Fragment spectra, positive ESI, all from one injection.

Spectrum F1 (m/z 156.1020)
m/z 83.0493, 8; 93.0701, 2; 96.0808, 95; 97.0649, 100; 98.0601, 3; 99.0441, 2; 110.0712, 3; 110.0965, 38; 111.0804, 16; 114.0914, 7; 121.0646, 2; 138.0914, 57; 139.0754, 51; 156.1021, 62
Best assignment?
The ion is C8H14NO2+. (p = 1.00). tR 2.1 min.
Peaks:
  m/z 156.1021 C8H14NO2+ precursor
  m/z 139.0754 C8H11O2+
  m/z 138.0914 C8H12NO+
  m/z 114.0914 C6H12NO+
  m/z 111.0804 C7H11O+
  m/z 110.0965 C7H12N+
  m/z 97.0649 C6H9O+
  m/z 96.0808 C6H10N+
  m/z 83.0493 C5H7O+

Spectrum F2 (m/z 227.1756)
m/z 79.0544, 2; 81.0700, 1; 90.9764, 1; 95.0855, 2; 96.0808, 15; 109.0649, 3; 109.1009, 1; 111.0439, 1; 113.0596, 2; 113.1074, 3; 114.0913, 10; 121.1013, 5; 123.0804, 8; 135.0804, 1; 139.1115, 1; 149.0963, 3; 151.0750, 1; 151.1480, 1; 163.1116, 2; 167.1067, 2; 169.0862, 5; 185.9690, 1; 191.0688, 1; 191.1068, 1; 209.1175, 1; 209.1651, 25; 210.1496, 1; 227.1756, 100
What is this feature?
The ion is C12H23N2O2+. (p = 0.98). tR 2.1 min.
Peaks:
  m/z 227.1756 C12H23N2O2+ precursor
  m/z 209.1651 C12H21N2O+
  m/z 167.1067 C10H15O2+
  m/z 163.1116 C11H15O+
  m/z 151.1480 C11H19+
  m/z 149.0963 C10H13O+
  m/z 139.1115 C9H15O+
  m/z 135.0804 C9H11O+
  m/z 114.0913 C6H12NO+
  m/z 113.1074 C6H13N2+
  m/z 113.0596 C6H9O2+
  m/z 111.0439 C6H7O2+
  m/z 109.1009 C8H13+
  m/z 109.0649 C7H9O+
  m/z 96.0808 C6H10N+
  m/z 95.0855 C7H11+
  m/z 81.0700 C6H9+
  m/z 79.0544 C6H7+

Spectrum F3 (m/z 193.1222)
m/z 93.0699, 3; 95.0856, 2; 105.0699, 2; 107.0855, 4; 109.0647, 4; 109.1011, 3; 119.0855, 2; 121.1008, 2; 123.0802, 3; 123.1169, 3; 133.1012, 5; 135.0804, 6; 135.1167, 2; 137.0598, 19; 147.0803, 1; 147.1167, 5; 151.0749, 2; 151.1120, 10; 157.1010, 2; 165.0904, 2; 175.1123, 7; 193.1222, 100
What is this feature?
The ion is C12H17O2+. (p = 1.00). tR 0.4 min.
Peaks:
  m/z 193.1222 C12H17O2+ precursor
  m/z 175.1123 C12H15O+
  m/z 165.0904 C10H13O2+
  m/z 157.1010 C12H13+
  m/z 151.1120 C10H15O+
  m/z 151.0749 C9H11O2+
  m/z 147.1167 C11H15+
  m/z 147.0803 C10H11O+
  m/z 137.0598 C8H9O2+
  m/z 135.1167 C10H15+
  m/z 135.0804 C9H11O+
  m/z 133.1012 C10H13+
  m/z 123.1169 C9H15+
  m/z 119.0855 C9H11+
  m/z 109.1011 C8H13+
  m/z 109.0647 C7H9O+
  m/z 107.0855 C8H11+
  m/z 105.0699 C8H9+
  m/z 95.0856 C7H11+
  m/z 93.0699 C7H9+

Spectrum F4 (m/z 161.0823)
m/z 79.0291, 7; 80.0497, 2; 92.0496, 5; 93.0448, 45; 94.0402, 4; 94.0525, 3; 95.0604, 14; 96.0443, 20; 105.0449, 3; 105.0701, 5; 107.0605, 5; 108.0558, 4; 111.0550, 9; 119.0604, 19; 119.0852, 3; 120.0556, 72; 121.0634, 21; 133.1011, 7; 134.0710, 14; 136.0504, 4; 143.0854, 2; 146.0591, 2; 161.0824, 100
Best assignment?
The ion is C8H9N4+. (p = 1.00). tR 0.4 min.
Peaks:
  m/z 161.0824 C8H9N4+ precursor
  m/z 134.0710 C7H8N3+
  m/z 121.0634 C6H7N3+•
  m/z 120.0556 C6H6N3+
  m/z 119.0604 C7H7N2+
  m/z 108.0558 C5H6N3+
  m/z 107.0605 C6H7N2+
  m/z 95.0604 C5H7N2+
  m/z 94.0402 C4H4N3+
  m/z 93.0448 C5H5N2+
  m/z 92.0496 C6H6N+
  m/z 79.0291 C4H3N2+

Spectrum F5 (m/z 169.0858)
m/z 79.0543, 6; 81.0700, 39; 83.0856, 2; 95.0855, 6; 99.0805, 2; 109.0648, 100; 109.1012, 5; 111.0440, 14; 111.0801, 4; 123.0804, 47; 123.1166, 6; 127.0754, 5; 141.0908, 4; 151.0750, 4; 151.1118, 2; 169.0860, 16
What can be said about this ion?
Likely formula C9H12O3 ([M+H]+, ion C9H13O3+). (p = 0.95). tR 0.1 min.
Peaks:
  m/z 169.0860 C9H13O3+ precursor
  m/z 151.0750 C9H11O2+
  m/z 141.0908 C8H13O2+
  m/z 127.0754 C7H11O2+
  m/z 111.0440 C6H7O2+
  m/z 109.0648 C7H9O+
  m/z 95.0855 C7H11+
  m/z 81.0700 C6H9+
  m/z 79.0543 C6H7+
Ranked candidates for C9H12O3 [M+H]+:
  0.22 3-methyl-2-(3-oxobutyl)-2H-furan-5-one, CC(=O)CCC1OC(=O)C=C1C
  0.10 3,5-dimethyl-5-(2-oxopropyl)furan-2-one, CC(=O)CC1(C)C=C(C)C(=O)O1
  0.05 CC(=O)CCC1=C(C)COC1=O (in silico)
  0.63 something else

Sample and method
Mass spectrometer: Q Exactive
Study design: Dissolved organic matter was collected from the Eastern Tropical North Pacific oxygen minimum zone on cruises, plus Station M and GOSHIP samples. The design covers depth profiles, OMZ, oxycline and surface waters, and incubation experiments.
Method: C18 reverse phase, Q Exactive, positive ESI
Run type: pooled QC
Project: Lab ETNP 2017 and 2018
MassIVE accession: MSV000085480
